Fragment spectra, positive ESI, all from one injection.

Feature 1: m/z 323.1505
83.0506:479[C5H7O+] 107.0869:550[C8H11+] 109.0663:461[C7H9O+] 119.0868:518[C9H11+] 131.0867:532[C10H11+] 133.1023:495 135.0815:534 145.1024:563 157.1025:518[C12H13+] 159.0819:505[C11H11O+] 159.1183:455[C12H15+] 161.0973:623[C11H13O+] 171.1182:591[C13H15+] 173.0973:582[C12H13O+] 175.0766:546[C11H11O2+] 175.1130:523[C12H15O+] 185.0975:451[C13H13O+] 189.0923:643[C12H13O2+] 189.1290:445[C13H17O+] 199.1133:604[C14H15O+] 203.0716:464[C12H11O3+] 203.1083:789[C13H15O2+] 217.0878:645[C13H13O3+] 217.1237:879[C14H17O2+] 231.1028:536[C14H15O3+ (C3H8O3 lost)] 231.1393:543[C15H19O2+ (C2H4O4 lost)] 245.0829:430[C14H13O4+ (C3H10O2 lost)] 245.1193:945[C15H17O3+ (C2H6O3 lost)] 259.1347:730[C16H19O3+ (CH2O2 + H2O lost)] 263.1304:620[C15H19O4+ (C2H4O2 lost)] 264.1262:475 277.1463:642[C16H21O4+ (CH2O2 lost)] 287.1304:465[C17H19O4+ (2 H2O lost)] 292.1207:578 305.1409:867[C17H21O5+ (H2O lost)] 323.1535:999[C17H23O6+ precursor]
Annotation?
Likely formula C17H22O6 ([M+H]+, ion C17H23O6+). (p = 0.89). Retention time: 6.4 min.

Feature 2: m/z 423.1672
83.0506:639[C5H7O+] 95.0506:716[C6H7O+] 105.0712:593[C8H9+] 107.0869:612[C8H11+] 109.0661:752[C7H9O+] 119.0868:696[C9H11+] 135.0817:643 155.0717:845[C8H11O3+] 157.1025:595[C12H13+] 159.0816:595[C11H11O+] 173.0975:600[C12H13O+] 189.0924:589[C12H13O2+] 201.0930:576[C13H13O2+] 211.1135:575[C15H15O+] 213.0930:636[C14H13O2+] 215.1089:646[C14H15O2+] 225.0940:563[C15H13O2+] 227.1090:610[C15H15O2+] 229.1240:761[C15H17O2+] 239.1093:658[C16H15O2+] 241.1250:592[C16H17O2+] 243.1033:754[C15H15O3+] 257.1186:749[C16H17O3+] 267.1041:558 271.1352:686[C17H19O3+] 285.1150:932[C17H17O4+] 299.1307:830[C18H19O4+] 317.1414:699[C18H21O5+] 327.1254:742[C19H19O5+ (C2H8O4 lost)] 345.1364:999[C19H21O6+ (C2H6O3 lost)] 359.1527:582[C20H23O6+ (CH2O2 + H2O lost)] 363.1486:621 373.1314:580[C20H21O7+ (CH6O2 lost)] 391.1448:578 405.1522:619 423.1707:707[C21H27O9+ precursor]
What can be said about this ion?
The ion is C21H27O9+. (p = 1.00). Retention time: 6.4 min.

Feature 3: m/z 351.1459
83.0505:501[C5H7O+] 107.0868:624[C8H11+] 109.0661:557[C7H9O+] 119.0867:541[C9H11+] 131.0868:475[C10H11+] 133.1022:496 145.1023:568 157.1024:640[C12H13+] 159.0816:559[C11H11O+] 159.1181:619[C12H15+] 161.0975:543[C11H13O+] 171.1183:562[C13H15+] 173.0973:688[C12H13O+] 185.0974:611[C13H13O+] 187.1133:579[C13H15O+] 189.0926:559[C12H13O2+] 199.1134:619[C14H15O+] 203.1081:708[C13H15O2+] 213.0930:569[C14H13O2+] 217.0878:521[C13H13O3+] 217.1237:660[C14H17O2+] 227.1083:704[C15H15O2+] 229.1243:526[C15H17O2+] 231.1028:737[C14H15O3+] 245.1188:872[C15H17O3+] 273.1147:978[C16H17O4+ (C2H6O3 lost)] 287.1302:698[C17H19O4+ (CH2O2 + H2O lost)] 287.1665:519 291.1255:693[C16H19O5+ (C2H4O2 lost)] 305.1408:733[C17H21O5+ (CH2O2 lost)] 318.1363:624 319.1185:661 320.1157:572 333.1360:786[C18H21O6+ (H2O lost)] 333.1723:613 351.1472:999[C18H23O7+ precursor]
Annotation?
The ion is C18H23O7+. (p = 0.99). Retention time: 6.4 min.

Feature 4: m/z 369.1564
59.0506:999[C3H7O+] 83.0506:314[C5H7O+] 97.0661:296[C6H9O+] 105.0713:315[C8H9+] 107.0868:335[C8H11+] 109.0661:351[C7H9O+] 119.0868:357[C9H11+] 123.0817:320 133.1024:294 135.0816:294 145.1025:337 147.0816:301[C10H11O+] 157.1024:330[C12H13+] 159.0818:289[C11H11O+] 159.1182:297[C12H15+] 161.0973:323[C11H13O+] 173.0974:355[C12H13O+] 175.0770:359[C11H11O2+] 175.1132:297[C12H15O+] 185.0977:330[C13H13O+] 187.1130:368[C13H15O+] 189.0926:426[C12H13O2+] 191.1080:322[C12H15O2+] 203.1082:515[C13H15O2+] 217.0874:415[C13H13O3+] 217.1236:397[C14H17O2+] 231.1032:503[C14H15O3+] 245.1191:522[C15H17O3+] 259.0980:377[C15H15O4+] 273.1146:561[C16H17O4+ (C2H8O4 lost)] 291.1254:547[C16H19O5+ (C2H6O3 lost)] 305.1412:343[C17H21O5+ (CH2O2 + H2O lost)] 319.1203:347[C17H19O6+ (CH6O2 lost)] 333.1353:294[C18H21O6+ (2 H2O lost)] 337.1302:302[C17H21O7+ (CH4O lost)] 351.1468:365[C18H23O7+ (H2O lost)]
Which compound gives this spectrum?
Likely formula C18H24O8 ([M+H]+, ion C18H25O8+). (p = 0.92). Retention time: 6.4 min.

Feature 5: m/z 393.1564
83.0505:543[C5H7O+] 93.0712:599[C7H9+] 107.0869:556[C8H11+] 109.0662:609[C7H9O+] 119.0868:491[C9H11+] 123.0816:504 131.0868:495[C10H11+] 157.1023:663[C12H13+] 171.1180:538[C13H15+] 185.0972:507[C13H13O+] 187.1134:510[C13H15O+] 189.0924:519[C12H13O2+] 199.1135:597[C14H15O+] 201.0926:516[C13H13O2+] 203.1083:496[C13H15O2+] 213.0932:535[C14H13O2+] 213.1291:481[C15H17O+] 215.1086:517[C14H15O2+] 227.1089:742[C15H15O2+] 229.1241:616[C15H17O2+] 241.1244:539[C16H17O2+] 255.1037:639[C16H15O3+] 255.1404:520[C17H19O2+] 269.1198:625[C17H17O3+] 273.1152:562[C16H17O4+] 287.1304:765[C17H19O4+] 301.1467:531[C18H21O4+ (C2H4O4 lost)] 315.1254:897[C18H19O5+ (C2H6O3 lost)] 315.1618:561[C19H23O4+ (CH2O4 lost)] 329.1411:530[C19H21O5+ (CH2O2 + H2O lost)] 333.1369:637[C18H21O6+ (C2H4O2 lost)] 347.1523:490[C19H23O6+ (CH2O2 lost)] 361.1342:533 375.1467:685[C20H23O7+ (H2O lost)] 375.1850:485 393.1602:999[C20H25O8+ precursor]
What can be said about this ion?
Likely formula C20H24O8 ([M+H]+, ion C20H25O8+). (p = 0.85). Retention time: 6.5 min.

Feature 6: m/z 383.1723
59.0506:872[C3H7O+] 83.0506:668[C5H7O+] 107.0868:672[C8H11+] 109.0662:768[C7H9O+] 117.0560:699[C5H9O3+] 119.0868:769[C9H11+] 123.0818:697 133.1024:654 135.0816:701 145.1025:671 157.1025:700[C12H13+] 161.0974:693[C11H13O+] 171.1181:627[C13H15+] 173.0977:750[C12H13O+] 175.0770:691[C11H11O2+] 185.0973:654[C13H13O+] 187.1133:631[C13H15O+] 189.0926:887[C12H13O2+] 199.1137:773[C14H15O+] 201.0930:732[C13H13O2+] 203.1082:835[C13H15O2+] 215.1087:685[C14H15O2+] 217.0878:788[C13H13O3+] 217.1236:685[C14H17O2+] 227.1087:765 231.1031:889[C14H15O3+] 245.0821:690 245.1192:885[C15H17O3+] 259.1350:922[C16H19O3+] 273.1145:652[C16H17O4+] 287.1301:952[C17H19O4+ (C2H8O4 lost)] 305.1411:999[C17H21O5+ (C2H6O3 lost)] 319.1564:723[C18H23O5+ (CH2O2 + H2O lost)] 333.1363:679[C18H21O6+ (CH6O2 lost)] 347.1516:763[C19H23O6+ (2 H2O lost)] 365.1627:881[C19H25O7+ (H2O lost)]
Identity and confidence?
Likely formula C19H26O8 ([M+H]+, ion C19H27O8+). (p = 0.90). Retention time: 6.5 min.

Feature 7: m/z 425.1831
81.0349:999[C5H5O+] 81.0713:337[C6H9+] 83.0504:371[C5H7O+] 95.0504:356[C6H7O+] 107.0868:330[C8H11+] 109.0660:425[C7H9O+] 111.0453:349[C6H7O2+] 119.0869:341[C9H11+] 123.0816:334 133.1024:327 135.0817:363 141.0557:648[C7H9O3+] 147.0815:320[C10H11O+] 153.0559:344[C8H9O3+] 173.0973:388[C12H13O+] 177.0060:624 185.0976:317[C13H13O+] 189.0924:389[C12H13O2+] 199.1133:372[C14H15O+] 201.0925:327[C13H13O2+] 213.0933:335[C14H13O2+] 217.0873:306[C13H13O3+] 227.1087:328[C15H15O2+] 231.1024:312 241.1246:392[C16H17O2+] 245.1191:331[C15H17O3+] 269.1193:373 273.1141:355[C16H17O4+] 283.1350:307[C18H19O3+] 287.1301:396[C17H19O4+] 301.1459:401[C18H21O4+] 315.1256:324[C18H19O5+] 329.1409:436[C19H21O5+ (C2H8O4 lost)] 347.1518:365[C19H23O6+ (C2H6O3 lost)] 389.1598:318 408.2325:389
Identity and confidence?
Likely formula C21H28O9 ([M+H]+, ion C21H29O9+). (p = 0.94). Retention time: 6.6 min.

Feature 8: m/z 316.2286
155.1443:6 212.2026:87[C13H26NO+] 213.2061:24 214.1605:88[C15H20N+] 215.1641:10 229.1843:176[C16H23N+•] 230.1877:24 256.2077:6 316.2296:999[C20H30NO2+ precursor]
What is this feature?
The ion is C20H30NO2+. (p = 0.99). Retention time: 6.6 min.

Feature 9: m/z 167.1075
55.0192:64[C3H3O+] 61.0298:35 67.0556:58[C5H7+] 71.0506:42[C4H7O+ (C6H8O lost)] 79.0556:328[C6H7+ (C4H8O2 lost)] 81.0713:144[C6H9+ (C4H6O2 lost)] 83.0506:37 91.0556:132[C7H7+ (C3H8O2 lost)] 93.0712:381[C7H9+ (C3H6O2 lost)] 95.0505:36 97.0661:51[C6H9O+ (C4H6O lost)] 97.1025:56[C7H13+ (C3H2O2 lost)] 105.0712:205[C8H9+ (C2H6O2 lost)] 107.0505:51[C7H7O+ (C3H8O lost)] 107.0869:999[C8H11+ (C2H4O2 lost)] 108.0902:63 109.0661:484[C7H9O+ (C3H6O lost)] 121.0661:55[C8H9O+ (C2H6O lost)] 121.1024:410 123.0817:32 125.0610:57[C7H9O2+ (C3H6 lost)] 125.0973:236[C8H13O+ (C2H2O lost)] 131.0867:335[C10H11+ (2 H2O lost)] 132.0901:31 149.0974:990[C10H13O+ (H2O lost)] 150.1008:82 167.1080:457[C10H15O2+ precursor]
Which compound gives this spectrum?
The ion is C10H15O2+. (p = 1.00). Retention time: 6.6 min.

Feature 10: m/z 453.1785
81.0713:715[C6H9+] 83.0506:915[C5H7O+] 93.0713:651[C7H9+] 95.0505:842[C6H7O+] 105.0712:642[C8H9+] 107.0869:837[C8H11+] 109.0661:999[C7H9O+] 111.0453:685[C6H7O2+] 119.0868:877[C9H11+] 121.0660:636[C8H9O+] 123.0817:913 125.0610:628[C7H9O2+] 131.0868:653[C10H11+] 135.0817:631 147.0816:666[C10H11O+] 159.0815:630[C11H11O+] 161.0974:738[C11H13O+] 173.0975:673[C12H13O+] 187.1133:742[C13H15O+] 201.0928:686[C13H13O2+] 211.1144:639[C15H15O+] 213.0935:694[C14H13O2+] 215.1085:708[C14H15O2+] 227.1088:679[C15H15O2+] 229.1241:673[C15H17O2+] 241.1242:747[C16H17O2+] 255.1038:915[C16H15O3+] 257.1191:628[C16H17O3+] 269.1196:705[C17H17O3+] 297.1146:701 301.1098:630[C17H17O5+] 315.1252:764[C18H19O5+] 329.1410:762[C19H21O5+] 357.1355:796[C20H21O6+ (C2H8O4 lost)] 357.1731:635[C21H25O5+ (CH4O5 lost)] 375.1469:683[C20H23O7+ (C2H6O3 lost)]
Annotation?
The ion is C22H29O10+. (p = 0.98). Retention time: 6.6 min.

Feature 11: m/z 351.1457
93.0713:512[C7H9+] 107.0869:567[C8H11+] 109.0662:553[C7H9O+] 119.0868:551[C9H11+] 133.1024:485 143.0868:485[C11H11+] 145.1025:597 157.1024:702[C12H13+] 159.1182:494[C12H15+] 161.0974:536[C11H13O+] 171.1183:531[C13H15+] 173.0976:586[C12H13O+] 185.0977:786[C13H13O+] 189.0928:566[C12H13O2+] 199.1135:570[C14H15O+] 203.1083:713[C13H15O2+] 213.0930:651[C14H13O2+] 217.0877:502[C13H13O3+] 217.1237:710[C14H17O2+] 227.1086:716[C15H15O2+] 229.1242:528[C15H17O2+] 231.1031:896[C14H15O3+] 245.1189:999[C15H17O3+] 255.1039:503[C16H15O3+ (C2H8O4 lost)] 259.1351:612[C16H19O3+ (C2H4O4 lost)] 273.1147:997[C16H17O4+ (C2H6O3 lost)] 287.1306:562[C17H19O4+ (CH2O2 + H2O lost)] 287.1667:576 291.1262:774[C16H19O5+ (C2H4O2 lost)] 305.1413:809[C17H21O5+ (CH2O2 lost)] 315.1616:484 319.1232:524 320.1161:566 333.1358:828[C18H21O6+ (H2O lost)] 333.1733:684 351.1473:951[C18H23O7+ precursor]
What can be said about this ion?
The ion is C18H23O7+. (p = 0.99). Retention time: 6.6 min.

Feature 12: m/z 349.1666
83.0506:379[C5H7O+] 93.0713:391[C7H9+] 107.0869:434[C8H11+] 109.0661:350[C7H9O+] 119.0868:406[C9H11+] 145.1024:396 157.1026:439[C12H13+] 159.1184:417[C12H15+] 171.1182:497[C13H15+] 173.0973:449[C12H13O+] 183.1181:369[C14H15+] 185.0975:359[C13H13O+] 187.1132:424[C13H15O+] 197.1341:342[C15H17+] 199.1136:422[C14H15O+] 201.0927:523[C13H13O2+] 201.1289:376[C14H17O+] 211.1138:426[C15H15O+] 215.1085:545[C14H15O2+] 225.1296:397[C16H17O+] 229.0876:410[C14H13O3+] 229.1237:587[C15H17O2+] 243.1040:458[C15H15O3+] 243.1403:673[C16H19O2+] 257.1201:436[C16H17O3+ (C3H8O3 lost)] 257.1559:422[C17H21O2+ (C2H4O4 lost)] 271.1355:564[C17H19O3+ (C2H6O3 lost)] 285.1512:608[C18H21O3+ (CH2O2 + H2O lost)] 289.1101:446[C16H17O5+ (C3H8O lost)] 289.1470:504[C17H21O4+ (C2H4O2 lost)] 303.1257:352[C17H19O5+ (C2H6O lost)] 303.1619:588[C18H23O4+ (CH2O2 lost)] 313.1455:339[C19H21O4+ (2 H2O lost)] 317.1028:436 331.1581:737[C19H23O5+ (H2O lost)] 349.1696:999[C19H25O6+ precursor]
Identity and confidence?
The ion is C19H25O6+. (p = 1.00). Retention time: 6.7 min.

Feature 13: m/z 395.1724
83.0506:536[C5H7O+] 93.0713:498[C7H9+] 107.0870:610[C8H11+] 109.0662:702[C7H9O+] 119.0869:525[C9H11+] 123.0818:541 133.1023:511 135.0817:635 157.1026:614[C12H13+] 159.0817:508[C11H11O+] 161.0974:552[C11H13O+] 171.1180:547[C13H15+] 173.0975:633[C12H13O+] 187.1133:583[C13H15O+] 201.0931:572[C13H13O2+] 203.1085:571[C13H15O2+] 211.1140:557[C15H15O+] 215.1085:703[C14H15O2+] 229.1243:908[C15H17O2+] 243.1033:532[C15H15O3+] 243.1399:591[C16H19O2+] 257.1191:709[C16H17O3+] 271.1351:823[C17H19O3+] 275.1302:503[C16H19O4+] 285.1147:576[C17H17O4+] 289.1461:558[C17H21O4+] 299.1302:862[C18H19O4+ (C2H8O4 lost)] 303.1260:559[C17H19O5+ (C3H8O3 lost)] 317.1415:999[C18H21O5+ (C2H6O3 lost)] 331.1565:644[C19H23O5+ (CH2O2 + H2O lost)] 335.1532:526 345.1367:562[C19H21O6+ (CH6O2 lost)] 359.1514:488[C20H23O6+ (2 H2O lost)] 363.1512:614 377.1627:833[C20H25O7+ (H2O lost)] 395.1747:718[C20H27O8+ precursor]
Identity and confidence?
Likely formula C20H26O8 ([M+H]+, ion C20H27O8+). (p = 0.95). Retention time: 6.7 min.

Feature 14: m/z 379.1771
93.0713:662[C7H9+] 95.0505:548[C6H7O+] 107.0869:569[C8H11+] 109.0661:654[C7H9O+] 119.0869:576[C9H11+] 135.0817:594 145.1023:599 157.1025:645[C12H13+] 161.0976:547[C11H13O+] 171.1183:603[C13H15+] 173.0975:741[C12H13O+] 185.0975:606[C13H13O+] 187.1132:565[C13H15O+] 189.0927:546[C12H13O2+] 199.1135:672[C14H15O+] 213.0931:601[C14H13O2+] 213.1290:694[C15H17O+] 215.1086:635[C14H15O2+] 227.1087:811[C15H15O2+] 229.1244:559[C15H17O2+] 231.1036:552[C14H15O3+] 241.1245:658[C16H17O2+] 255.1404:695[C17H19O2+] 273.1158:603 273.1508:549[C17H21O3+] 283.1355:587[C18H19O3+ (C2H8O4 lost)] 287.1308:590[C17H19O4+ (C3H8O3 lost)] 291.1340:607 301.1103:674[C17H17O5+ (C3H10O2 lost)] 301.1463:999[C18H21O4+ (C2H6O3 lost)] 315.1616:746[C19H23O4+ (CH2O2 + H2O lost)] 319.1216:548[C17H19O6+ (C3H8O lost)] 333.1725:565[C19H25O5+ (CH2O2 lost)] 343.1566:565[C20H23O5+ (2 H2O lost)] 361.1680:844[C20H25O6+ (H2O lost)] 361.2502:579
What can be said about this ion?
Likely formula C20H26O7 ([M+H]+, ion C20H27O7+). (p = 0.92). Retention time: 6.7 min.

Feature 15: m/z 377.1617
83.0506:346[C5H7O+] 93.0712:354[C7H9+] 95.0505:322[C6H7O+] 107.0869:411[C8H11+] 109.0662:344[C7H9O+] 119.0869:397[C9H11+] 123.0816:329 133.1023:341 147.0819:311[C10H11O+] 157.1025:367[C12H13+] 159.1181:312[C12H15+] 169.1031:332[C13H13+] 171.1182:315[C13H15+] 183.1181:343[C14H15+] 185.0977:354[C13H13O+] 197.0981:317[C14H13O+] 199.1135:308[C14H15O+] 203.1083:310[C13H15O2+] 211.1141:410[C15H15O+] 215.1089:355[C14H15O2+] 225.1295:335[C16H17O+] 229.1244:414[C15H17O2+] 239.1097:359[C16H15O2+] 243.1022:340 243.1409:372[C16H19O2+] 253.1252:432[C17H17O2+] 257.1201:448[C16H17O3+] 271.1359:549[C17H19O3+] 285.1518:375[C18H21O3+ (C2H4O4 lost)] 299.1311:467[C18H19O4+ (C2H6O3 lost)] 313.1465:370[C19H21O4+ (CH2O2 + H2O lost)] 317.1430:457 331.1576:502[C19H23O5+ (CH2O2 lost)] 345.1427:419 359.1528:501[C20H23O6+ (H2O lost)] 377.1642:999[C20H25O7+ precursor]
What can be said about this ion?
The ion is C20H25O7+. (p = 1.00). Retention time: 6.7 min.

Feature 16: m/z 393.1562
81.0714:500[C6H9+] 83.0505:598[C5H7O+] 95.0506:513[C6H7O+] 107.0869:533[C8H11+] 109.0661:631[C7H9O+] 119.0868:554[C9H11+] 123.0816:570 157.1025:679[C12H13+] 159.0818:508[C11H11O+] 171.1184:539[C13H15+] 173.0977:616[C12H13O+] 183.1179:540[C14H15+] 185.0977:589[C13H13O+] 199.1135:595[C14H15O+] 211.1138:558[C15H15O+] 213.0937:559[C14H13O2+] 215.1084:507[C14H15O2+] 227.1087:813[C15H15O2+] 241.1245:791[C16H17O2+] 245.1181:501 255.1044:683[C16H15O3+] 255.1408:570[C17H19O2+] 269.1204:667[C17H17O3+] 269.1567:564[C18H21O2+] 273.1156:615[C16H17O4+] 287.1313:735[C17H19O4+] 297.1515:529[C19H21O3+ (CH4O5 lost)] 301.1470:608[C18H21O4+ (C2H4O4 lost)] 315.1260:801[C18H19O5+ (C2H6O3 lost)] 315.1627:624[C19H23O4+ (CH2O4 lost)] 329.1784:498 333.1379:587 347.1526:540[C19H23O6+ (CH2O2 lost)] 375.1478:651[C20H23O7+ (H2O lost)] 375.1853:502 393.1597:999[C20H25O8+ precursor]
What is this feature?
The ion is C20H25O8+. (p = 1.00). Retention time: 6.7 min.

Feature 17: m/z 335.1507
93.0712:322[C7H9+] 95.0868:331[C7H11+] 105.0712:322[C8H9+] 107.0868:379[C8H11+] 109.0661:397[C7H9O+] 119.0868:363[C9H11+] 133.1023:346 143.0867:333[C11H11+] 145.1022:412 157.1024:477[C12H13+] 159.0817:323[C11H11O+] 159.1181:413[C12H15+] 161.0972:333[C11H13O+] 171.1182:432[C13H15+] 173.0974:506[C12H13O+] 183.1184:333[C14H15+] 187.0770:330[C12H11O2+] 187.1132:491[C13H15O+] 189.0927:320[C12H13O2+] 201.0923:404[C13H13O2+] 201.1291:396[C14H17O+] 203.1081:326[C13H15O2+] 211.1136:362[C15H15O+] 215.1084:581[C14H15O2+] 229.0879:324[C14H13O3+] 229.1241:720[C15H17O2+] 243.1398:535[C16H19O2+ (C2H4O4 lost)] 257.1195:545[C16H17O3+ (C2H6O3 lost)] 271.1353:468[C17H19O3+ (CH2O2 + H2O lost)] 275.1309:521[C16H19O4+ (C2H4O2 lost)] 289.1459:689[C17H21O4+ (CH2O2 lost)] 303.1297:332 303.9003:327 317.1409:636[C18H21O5+ (H2O lost)] 317.1776:451 335.1532:999[C18H23O6+ precursor]
What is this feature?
The ion is C18H23O6+. (p = 1.00). Retention time: 6.7 min.

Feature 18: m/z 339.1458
83.0506:537[C5H7O+] 105.0712:498[C8H9+] 107.0868:613[C8H11+] 109.0661:580[C7H9O+] 119.0868:557[C9H11+] 123.0817:649 131.0866:491[C10H11+] 135.0816:562 145.1024:579 157.1025:494[C12H13+] 159.0819:674[C11H11O+] 159.1182:514[C12H15+] 161.0977:541[C11H13O+] 173.0975:893[C12H13O+] 175.1133:597[C12H15O+] 177.0925:539[C11H13O2+] 187.1133:595[C13H15O+] 191.1084:639[C12H15O2+] 201.0927:932[C13H13O2+] 203.1080:505[C13H15O2+] 205.0875:587[C12H13O3+] 205.1237:546[C13H17O2+] 215.1085:819[C14H15O2+] 217.1241:496[C14H17O2+] 219.1030:816[C13H15O3+] 233.1185:928[C14H17O3+] 243.1037:557[C15H15O3+ (C2H8O4 lost)] 247.0974:616 261.1145:999[C15H17O4+ (C2H6O3 lost)] 275.1303:492[C16H19O4+ (CH2O2 + H2O lost)] 279.1258:618[C15H19O5+ (C2H4O2 lost)] 293.1409:518[C16H21O5+ (CH2O2 lost)] 307.1218:506 321.1365:614[C17H21O6+ (H2O lost)] 321.1729:561 339.1454:633[C17H23O7+ precursor]
Identity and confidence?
The ion is C17H23O7+. (p = 1.00). Retention time: 6.7 min.

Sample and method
Listed for the study as a whole: Synechococcus, environmental samples
Mass spectrometer: Q Exactive
Sample: method: Pos mode, MS2
Data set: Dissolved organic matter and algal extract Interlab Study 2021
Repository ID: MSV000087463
